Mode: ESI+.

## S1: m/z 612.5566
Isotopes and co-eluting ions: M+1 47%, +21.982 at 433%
157.800(144)
184.973(156)
276.852(147)
298.958(152)
313.273(563) C19H37O3+
324.902(162)
339.289(643) C21H39O3+
357.068(299)
509.704(210)
517.489(158)
565.279(180)
577.518(999) C37H69O4+ (loss of H2O + NH3)
Best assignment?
[M+NH4]+ of DG 16:0_18:1, C37H70O5 (rule-based lipid annotation). It comes off at 21.5 min. CE 25.

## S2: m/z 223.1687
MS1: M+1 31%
95.049(396) C6H7O+
95.086(438) C7H11+
107.086(404) C8H11+
121.102(500) C9H13+
131.086(412)
145.101(327) C11H13+ (loss of C3H10O2)
149.023(472)
177.128(585) C12H17O+ (loss of C2H6O)
223.169(999) C14H23O2+ precursor
Which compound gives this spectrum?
Composition C14H23O2+; not identified further. It comes off at 21.5 min. CE 25.

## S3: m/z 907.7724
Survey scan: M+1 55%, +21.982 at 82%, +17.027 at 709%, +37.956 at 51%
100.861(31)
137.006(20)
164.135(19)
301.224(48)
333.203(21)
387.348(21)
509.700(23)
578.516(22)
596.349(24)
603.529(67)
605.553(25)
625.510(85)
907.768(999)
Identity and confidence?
No annotation. It comes off at 21.8 min. CE 25.

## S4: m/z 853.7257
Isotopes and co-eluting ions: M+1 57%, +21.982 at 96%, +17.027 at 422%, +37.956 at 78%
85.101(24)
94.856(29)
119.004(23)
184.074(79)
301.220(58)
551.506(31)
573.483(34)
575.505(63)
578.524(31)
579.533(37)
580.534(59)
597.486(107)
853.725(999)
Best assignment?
No annotation. It comes off at 21.9 min. CE 25.

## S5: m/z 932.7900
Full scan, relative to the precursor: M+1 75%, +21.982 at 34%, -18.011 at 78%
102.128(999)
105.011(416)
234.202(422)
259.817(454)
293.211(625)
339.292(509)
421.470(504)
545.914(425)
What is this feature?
Unknown. It comes off at 22.0 min. CE 25.

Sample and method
Species: Mus musculus
Acquired on: Thermo Q Exactive Plus Orbitrap
Genotype: wild type
Material: liver
Method: positive mode, reversed phase C18
Treatment: 24 h fasting, no NAC
Sample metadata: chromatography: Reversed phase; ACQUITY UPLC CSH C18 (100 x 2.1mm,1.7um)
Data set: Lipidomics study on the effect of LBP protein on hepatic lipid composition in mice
